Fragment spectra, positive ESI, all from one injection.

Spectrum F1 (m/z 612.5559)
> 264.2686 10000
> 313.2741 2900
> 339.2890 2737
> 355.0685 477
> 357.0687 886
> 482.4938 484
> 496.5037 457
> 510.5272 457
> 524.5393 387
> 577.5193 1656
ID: Ion formula C37H74NO5+; adduct and structure open. RT = 61.1 min.
Peaks:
- 577.5193: C37H69O4+
- 482.4938: C31H64NO2+
- 339.2890: C21H39O3+
- 313.2741: C19H37O3+
- 264.2686: C18H34N+

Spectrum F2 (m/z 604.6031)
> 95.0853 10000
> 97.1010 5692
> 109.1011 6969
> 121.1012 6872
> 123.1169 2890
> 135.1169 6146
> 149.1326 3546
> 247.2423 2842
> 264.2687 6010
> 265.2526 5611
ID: Level 3: Cer 18:1;O2/22:0 | C40H79NO3 | [M+H-H2O]+. RT = 61.5 min.
Peaks:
- 265.2526: C18H33O+
- 264.2687: C18H34N+
- 247.2423: C18H31+
- 149.1326: C11H17+
- 135.1169: C10H15+
- 123.1169: C9H15+
- 121.1012: C9H13+
- 109.1011: C8H13+
- 97.1010: C7H13+
- 95.0853: C7H11+

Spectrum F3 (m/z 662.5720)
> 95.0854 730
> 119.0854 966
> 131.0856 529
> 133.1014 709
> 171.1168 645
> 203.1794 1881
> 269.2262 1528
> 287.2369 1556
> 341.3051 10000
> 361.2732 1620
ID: Level 3: DG 18:0_20:4 | C41H72O5 | [M+NH4]+. RT = 61.6 min.
Peaks:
- 361.2732: C23H37O3+
- 341.3051: C21H41O3+
- 287.2369: C20H31O+
- 269.2262: C20H29+
- 203.1794: C15H23+
- 171.1168: C13H15+
- 133.1014: C10H13+
- 131.0856: C10H11+
- 119.0854: C9H11+
- 95.0854: C7H11+

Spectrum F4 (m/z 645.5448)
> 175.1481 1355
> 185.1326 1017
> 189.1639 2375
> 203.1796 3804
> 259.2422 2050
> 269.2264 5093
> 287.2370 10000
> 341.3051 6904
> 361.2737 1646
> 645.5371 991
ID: Ion C41H73O5+, likely [M+H]+ of C41H72O5; structure open. RT = 61.7 min.
Peaks:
- 361.2737: C23H37O3+
- 341.3051: C21H41O3+
- 287.2370: C20H31O+
- 269.2264: C20H29+
- 259.2422: C19H31+
- 203.1796: C15H23+
- 189.1639: C14H21+
- 185.1326: C14H17+
- 175.1481: C13H19+

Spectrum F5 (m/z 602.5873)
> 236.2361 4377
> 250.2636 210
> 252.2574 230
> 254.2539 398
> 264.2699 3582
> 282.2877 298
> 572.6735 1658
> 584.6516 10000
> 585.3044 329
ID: Fragments are those of a ceramide. Mass fits Cer 40:2;O2, C40H77NO3, as [M+H-H2O]+. RT = 61.8 min

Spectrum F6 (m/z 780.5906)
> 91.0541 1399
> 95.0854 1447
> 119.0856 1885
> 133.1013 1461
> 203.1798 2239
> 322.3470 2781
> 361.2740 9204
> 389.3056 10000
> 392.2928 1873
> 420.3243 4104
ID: Ion formula C45H83NO7P+; adduct and structure open. Likely class: Glycerophospholipids. RT = 62.1 min.
Peaks:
- 392.2928: C20H43NO4P+
- 389.3056: C25H41O3+
- 361.2740: C23H37O3+
- 322.3470: C22H44N+
- 203.1798: C15H23+
- 133.1013: C10H13+
- 119.0856: C9H11+
- 95.0854: C7H11+
- 91.0541: C7H7+

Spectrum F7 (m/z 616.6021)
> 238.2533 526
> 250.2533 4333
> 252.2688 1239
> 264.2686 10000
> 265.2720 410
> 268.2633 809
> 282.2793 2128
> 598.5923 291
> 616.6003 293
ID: Ion formula C41H78NO2+; adduct and structure open. RT = 62.8 min.
Peaks:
- 616.6003: C41H78NO2+ (precursor)
- 282.2793: C18H36NO+
- 268.2633: C17H34NO+
- 264.2686: C18H34N+
- 252.2688: C17H34N+
- 250.2533: C17H32N+
- 238.2533: C16H32N+

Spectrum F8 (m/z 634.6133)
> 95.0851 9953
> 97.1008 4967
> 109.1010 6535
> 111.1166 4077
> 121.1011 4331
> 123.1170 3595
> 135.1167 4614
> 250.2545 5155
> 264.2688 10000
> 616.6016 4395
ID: Ion C41H80NO3+, likely [M+H]+ of C41H79NO3; structure open. Likely class: Sphingolipids. RT = 62.8 min.
Peaks:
- 616.6016: C41H78NO2+
- 264.2688: C18H34N+
- 135.1167: C10H15+
- 123.1170: C9H15+
- 121.1011: C9H13+
- 111.1166: C8H15+
- 109.1010: C8H13+
- 97.1008: C7H13+
- 95.0851: C7H11+

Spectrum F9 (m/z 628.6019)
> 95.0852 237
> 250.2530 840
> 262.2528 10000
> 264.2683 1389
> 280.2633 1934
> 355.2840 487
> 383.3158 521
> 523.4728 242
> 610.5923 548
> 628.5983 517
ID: Ion formula C42H78NO2+; adduct and structure open. RT = 62.9 min.
Peaks:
- 628.5983: C42H78NO2+ (precursor)
- 610.5923: C42H76NO+
- 280.2633: C18H34NO+
- 264.2683: C18H34N+
- 262.2528: C18H32N+
- 250.2530: C17H32N+

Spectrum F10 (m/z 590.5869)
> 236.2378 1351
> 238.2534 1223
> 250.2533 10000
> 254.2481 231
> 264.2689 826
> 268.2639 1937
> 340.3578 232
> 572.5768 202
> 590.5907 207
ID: Ion formula C39H76NO2+; adduct and structure open. RT = 62.9 min.
Peaks:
- 590.5907: C39H76NO2+ (precursor)
- 268.2639: C17H34NO+
- 264.2689: C18H34N+
- 250.2533: C17H32N+
- 238.2534: C16H32N+
- 236.2378: C16H30N+

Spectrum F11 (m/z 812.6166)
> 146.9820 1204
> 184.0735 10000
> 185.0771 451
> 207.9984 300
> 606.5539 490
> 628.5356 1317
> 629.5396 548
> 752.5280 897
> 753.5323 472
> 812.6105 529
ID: Ion C46H87NO8P+, likely [M+H]+ of C46H86NO8P; structure open. RT = 63.0 min.
Peaks:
- 812.6105: C46H87NO8P+ (precursor)
- 184.0735: C5H15NO4P+

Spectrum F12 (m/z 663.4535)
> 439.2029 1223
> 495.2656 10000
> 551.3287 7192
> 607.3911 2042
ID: [M+H]+ of Tris(2,4-di-tert-butylphenyl)phosphate (C42H63O4P); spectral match. CC(C)(C)c1ccc(OP(=O)(Oc2ccc(C(C)(C)C)cc2C(C)(C)C)Oc2ccc(C(C)(C)C)cc2C(C)(C)C)c(C(C)(C)C)c1. RT = 63.2 min.
Peaks:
- 607.3911: C38H56O4P+
- 551.3287: C34H48O4P+
- 495.2656: C30H40O4P+
- 439.2029: C26H32O4P+

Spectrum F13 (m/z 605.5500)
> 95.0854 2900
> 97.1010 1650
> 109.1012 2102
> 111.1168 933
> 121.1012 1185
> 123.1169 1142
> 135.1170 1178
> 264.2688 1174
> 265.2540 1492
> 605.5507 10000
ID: Ion C39H73O4+, likely [M+H-H2O]+ of C39H74O5; structure open. RT = 63.6 min.
Peaks:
- 605.5507: C39H73O4+ (precursor)
- 135.1170: C10H15+
- 123.1169: C9H15+
- 121.1012: C9H13+
- 111.1168: C8H15+
- 109.1012: C8H13+
- 97.1010: C7H13+
- 95.0854: C7H11+

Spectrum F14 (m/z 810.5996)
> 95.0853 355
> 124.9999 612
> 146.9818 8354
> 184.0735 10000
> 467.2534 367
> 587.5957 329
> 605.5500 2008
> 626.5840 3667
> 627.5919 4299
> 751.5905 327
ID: Ion C46H85NO8P+, likely [M+H]+ of C46H84NO8P; structure open. Likely class: Glycerophospholipids. RT = 64.0 min.
Peaks:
- 627.5919: C39H79O5+
- 605.5500: C39H73O4+
- 184.0735: C5H15NO4P+
- 124.9999: C2H6O4P+

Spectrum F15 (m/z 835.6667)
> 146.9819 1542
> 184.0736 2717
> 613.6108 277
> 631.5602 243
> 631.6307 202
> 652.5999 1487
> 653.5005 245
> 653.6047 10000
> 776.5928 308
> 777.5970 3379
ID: [M+Na]+ of SM 42:2;O2, C47H93N2O6P. RT = 64.4 min.
Peaks:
- 146.9819: C2H5NaO4P+

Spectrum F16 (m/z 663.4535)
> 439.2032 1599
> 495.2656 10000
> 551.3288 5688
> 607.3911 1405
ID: Neutral formula C42H63O4P ([M+H]+); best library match Tris(2,4-di-tert-butylphenyl)phosphate, SMILES CC(C)(C)c1ccc(OP(=O)(Oc2ccc(C(C)(C)C)cc2C(C)(C)C)Oc2ccc(C(C)(C)C)cc2C(C)(C)C)c(C(C)(C)C)c1. RT = 64.6 min.
Peaks:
- 607.3911: C38H56O4P+
- 551.3288: C34H48O4P+
- 495.2656: C30H40O4P+
- 439.2032: C26H32O4P+

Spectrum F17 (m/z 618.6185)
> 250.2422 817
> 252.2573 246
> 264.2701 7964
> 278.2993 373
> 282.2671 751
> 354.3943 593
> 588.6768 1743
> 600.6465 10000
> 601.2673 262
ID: Head-group and chain ions give ceramide: Cer 18:1;O2/23:0, C41H81NO3, [M+H-H2O]+. RT = 64.8 min

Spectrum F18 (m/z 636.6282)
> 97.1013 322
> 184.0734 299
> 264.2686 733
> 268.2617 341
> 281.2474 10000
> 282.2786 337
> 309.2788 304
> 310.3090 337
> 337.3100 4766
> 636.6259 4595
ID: Ion formula C41H82NO3+; adduct and structure open. RT = 64.8 min.
Peaks:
- 636.6259: C41H82NO3+ (precursor)
- 337.3100: C22H41O2+
- 281.2474: C18H33O2+
- 264.2686: C18H34N+

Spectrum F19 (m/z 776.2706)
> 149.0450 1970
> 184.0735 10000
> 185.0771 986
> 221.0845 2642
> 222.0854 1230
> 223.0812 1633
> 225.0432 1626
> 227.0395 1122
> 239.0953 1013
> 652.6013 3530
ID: No confident match or formula. RT = 65.3 min

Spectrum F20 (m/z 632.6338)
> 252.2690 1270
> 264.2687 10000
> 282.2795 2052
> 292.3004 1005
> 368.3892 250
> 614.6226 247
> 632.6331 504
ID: Level 3: Cer 18:1;O2/24:0 | C42H83NO3 | [M+H-H2O]+. RT = 65.5 min.
Peaks:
- 632.6331: C42H82NO2+ (precursor)
- 292.3004: C20H38N+
- 282.2795: C18H36NO+
- 264.2687: C18H34N+
- 252.2690: C17H34N+

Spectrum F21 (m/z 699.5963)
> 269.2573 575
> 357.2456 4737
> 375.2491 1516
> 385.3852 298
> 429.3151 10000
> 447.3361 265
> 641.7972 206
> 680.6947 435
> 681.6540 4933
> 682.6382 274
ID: No annotation. RT = 66.0 min

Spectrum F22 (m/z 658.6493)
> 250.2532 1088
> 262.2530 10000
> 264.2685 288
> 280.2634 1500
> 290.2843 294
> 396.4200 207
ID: Ion formula C44H84NO2+; adduct and structure open. RT = 66.1 min.
Peaks:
- 280.2634: C18H34NO+
- 262.2530: C18H32N+
- 250.2532: C17H32N+

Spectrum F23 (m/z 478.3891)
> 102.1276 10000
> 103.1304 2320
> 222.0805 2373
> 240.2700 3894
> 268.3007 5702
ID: Ion formula C29H52NO4+; adduct and structure open. RT = 66.4 min.
Peaks:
- 268.3007: C18H38N+
- 102.1276: C6H16N+

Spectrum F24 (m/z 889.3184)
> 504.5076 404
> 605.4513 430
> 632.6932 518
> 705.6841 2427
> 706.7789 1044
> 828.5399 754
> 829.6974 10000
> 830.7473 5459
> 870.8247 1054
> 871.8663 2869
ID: Unassigned. RT = 66.6 min

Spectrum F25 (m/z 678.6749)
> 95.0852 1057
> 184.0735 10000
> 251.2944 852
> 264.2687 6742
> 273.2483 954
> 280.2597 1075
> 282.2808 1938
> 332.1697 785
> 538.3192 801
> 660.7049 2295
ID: Lipid: Cer 18:1;O2/26:0 (C44H87NO3, [M+H]+). Double-bond positions are not determined. RT = 67.2 min.
Peaks:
- 264.2687: C18H34N+
- 95.0852: C7H11+

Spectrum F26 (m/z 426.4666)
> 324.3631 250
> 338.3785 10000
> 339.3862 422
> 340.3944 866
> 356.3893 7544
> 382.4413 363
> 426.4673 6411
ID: Ion formula C28H60NO+; adduct and structure open. RT = 68.3 min.
Peaks:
- 426.4673: C28H60NO+ (precursor)
- 356.3893: C23H50NO+
- 340.3944: C23H50N+
- 338.3785: C23H48N+

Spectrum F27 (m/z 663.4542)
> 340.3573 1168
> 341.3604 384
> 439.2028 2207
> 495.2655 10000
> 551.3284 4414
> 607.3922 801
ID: Neutral formula C42H63O4P ([M+H]+); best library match Tris(2,4-di-tert-butylphenyl)phosphate, SMILES CC(C)(C)c1ccc(OP(=O)(Oc2ccc(C(C)(C)C)cc2C(C)(C)C)Oc2ccc(C(C)(C)C)cc2C(C)(C)C)c(C(C)(C)C)c1. RT = 68.9 min.
Peaks:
- 607.3922: C38H56O4P+
- 551.3284: C34H48O4P+
- 495.2655: C30H40O4P+
- 439.2028: C26H32O4P+

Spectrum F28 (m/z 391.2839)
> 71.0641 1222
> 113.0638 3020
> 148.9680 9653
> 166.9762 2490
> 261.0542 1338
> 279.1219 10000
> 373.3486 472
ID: No annotation. RT = 69.3 min

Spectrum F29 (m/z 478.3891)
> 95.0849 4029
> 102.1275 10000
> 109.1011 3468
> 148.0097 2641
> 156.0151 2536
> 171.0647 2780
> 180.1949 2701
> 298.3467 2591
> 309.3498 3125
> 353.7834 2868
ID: Ion formula C29H52NO4+; adduct and structure open. RT = 69.3 min.
Peaks:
- 298.3467: C20H44N+
- 171.0647: C8H11O4+
- 109.1011: C8H13+
- 102.1275: C6H16N+
- 95.0849: C7H11+

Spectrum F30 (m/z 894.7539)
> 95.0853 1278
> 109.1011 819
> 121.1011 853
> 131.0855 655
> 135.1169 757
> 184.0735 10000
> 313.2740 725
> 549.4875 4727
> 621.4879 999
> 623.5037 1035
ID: Level 3: TG 54:7 | C57H96O6 | [M+NH4]+. Only the total of carbons and double bonds is known. RT = 69.5 min.
Peaks:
- 623.5037: C41H67O4+
- 621.4879: C41H65O4+
- 549.4875: C35H65O4+
- 313.2740: C19H37O3+
- 135.1169: C10H15+
- 131.0855: C10H11+
- 121.1011: C9H13+
- 109.1011: C8H13+
- 95.0853: C7H11+

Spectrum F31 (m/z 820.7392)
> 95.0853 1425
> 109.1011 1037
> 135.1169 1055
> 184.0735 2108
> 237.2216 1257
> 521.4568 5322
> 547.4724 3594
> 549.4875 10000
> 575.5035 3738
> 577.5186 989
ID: triacylglycerol; TG 48:2; C51H94O6; [M+NH4]+. RT = 69.8 min.
Peaks:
- 577.5186: C37H69O4+
- 575.5035: C37H67O4+
- 549.4875: C35H65O4+
- 547.4724: C35H63O4+
- 521.4568: C33H61O4+
- 237.2216: C16H29O+
- 135.1169: C10H15+
- 109.1011: C8H13+
- 95.0853: C7H11+

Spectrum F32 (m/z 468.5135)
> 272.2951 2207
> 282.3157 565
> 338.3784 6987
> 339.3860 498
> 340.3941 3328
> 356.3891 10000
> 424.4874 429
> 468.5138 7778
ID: Ion C31H66NO+, likely [M]+ of C31H66NO; structure open. Likely class: Organonitrogen compounds. RT = 70.2 min.
Peaks:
- 468.5138: C31H66NO+ (precursor)
- 424.4874: C29H62N+
- 356.3891: C23H50NO+
- 340.3941: C23H50N+
- 338.3784: C23H48N+
- 282.3157: C19H40N+
- 272.2951: C17H38NO+

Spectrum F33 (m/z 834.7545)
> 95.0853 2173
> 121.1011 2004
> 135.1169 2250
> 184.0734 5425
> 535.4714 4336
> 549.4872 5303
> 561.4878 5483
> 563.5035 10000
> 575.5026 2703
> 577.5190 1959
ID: [M+NH4]+ of TG 49:2, C52H96O6 (rule-based lipid annotation). RT = 70.4 min.
Peaks:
- 577.5190: C37H69O4+
- 575.5026: C37H67O4+
- 563.5035: C36H67O4+
- 561.4878: C36H65O4+
- 549.4872: C35H65O4+
- 535.4714: C34H63O4+
- 135.1169: C10H15+
- 121.1011: C9H13+
- 95.0853: C7H11+

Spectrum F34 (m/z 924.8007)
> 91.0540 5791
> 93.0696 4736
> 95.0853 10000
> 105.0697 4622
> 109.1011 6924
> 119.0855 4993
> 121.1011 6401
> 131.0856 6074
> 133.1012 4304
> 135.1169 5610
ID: Level 3: TG 56:6 | C59H102O6 | [M+NH4]+. RT = 70.6 min.
Peaks:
- 135.1169: C10H15+
- 133.1012: C10H13+
- 131.0856: C10H11+
- 121.1011: C9H13+
- 119.0855: C9H11+
- 109.1011: C8H13+
- 105.0697: C8H9+
- 95.0853: C7H11+
- 93.0696: C7H9+
- 91.0540: C7H7+

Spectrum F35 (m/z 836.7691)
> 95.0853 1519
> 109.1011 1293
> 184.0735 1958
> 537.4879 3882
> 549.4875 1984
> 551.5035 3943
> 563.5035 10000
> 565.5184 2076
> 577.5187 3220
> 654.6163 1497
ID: [M+NH4]+ of TG 49:1, C52H98O6 (rule-based lipid annotation). RT = 71.0 min.
Peaks:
- 577.5187: C37H69O4+
- 565.5184: C36H69O4+
- 563.5035: C36H67O4+
- 551.5035: C35H67O4+
- 549.4875: C35H65O4+
- 537.4879: C34H65O4+
- 109.1011: C8H13+
- 95.0853: C7H11+

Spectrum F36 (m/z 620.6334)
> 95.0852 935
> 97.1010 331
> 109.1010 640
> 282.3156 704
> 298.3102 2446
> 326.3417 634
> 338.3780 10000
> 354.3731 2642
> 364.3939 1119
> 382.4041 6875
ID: Ion formula C41H82NO2+; adduct and structure open. RT = 71.0 min.
Peaks:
- 382.4041: C25H52NO+
- 364.3939: C25H50N+
- 354.3731: C23H48NO+
- 338.3780: C23H48N+
- 326.3417: C21H44NO+
- 298.3102: C19H40NO+
- 282.3156: C19H40N+
- 109.1010: C8H13+
- 95.0852: C7H11+

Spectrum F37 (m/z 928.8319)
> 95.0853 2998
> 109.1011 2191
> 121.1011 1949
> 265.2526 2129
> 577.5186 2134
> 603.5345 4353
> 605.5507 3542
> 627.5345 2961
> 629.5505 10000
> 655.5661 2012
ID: Level 3: TG 56:4 | C59H106O6 | [M+NH4]+. RT = 71.6 min.
Peaks:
- 655.5661: C43H75O4+
- 629.5505: C41H73O4+
- 627.5345: C41H71O4+
- 605.5507: C39H73O4+
- 603.5345: C39H71O4+
- 577.5186: C37H69O4+
- 265.2526: C18H33O+
- 121.1011: C9H13+
- 109.1011: C8H13+
- 95.0853: C7H11+

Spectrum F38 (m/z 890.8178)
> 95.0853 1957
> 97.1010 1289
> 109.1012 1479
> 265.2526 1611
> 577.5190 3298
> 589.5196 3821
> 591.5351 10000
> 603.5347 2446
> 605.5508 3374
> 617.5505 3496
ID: Level 3: TG 53:2 | C56H104O6 | [M+NH4]+. RT = 71.8 min.
Peaks:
- 617.5505: C40H73O4+
- 605.5508: C39H73O4+
- 603.5347: C39H71O4+
- 591.5351: C38H71O4+
- 589.5196: C38H69O4+
- 577.5190: C37H69O4+
- 265.2526: C18H33O+
- 109.1012: C8H13+
- 97.1010: C7H13+
- 95.0853: C7H11+

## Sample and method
Organism: Homo sapiens
Acquired on: LTQ Orbitrap Velos
Method: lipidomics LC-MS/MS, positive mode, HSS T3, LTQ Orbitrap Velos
Treatment: icMERS-CoV infection
Material: primary lung fibroblasts
Time: 36 h
Project: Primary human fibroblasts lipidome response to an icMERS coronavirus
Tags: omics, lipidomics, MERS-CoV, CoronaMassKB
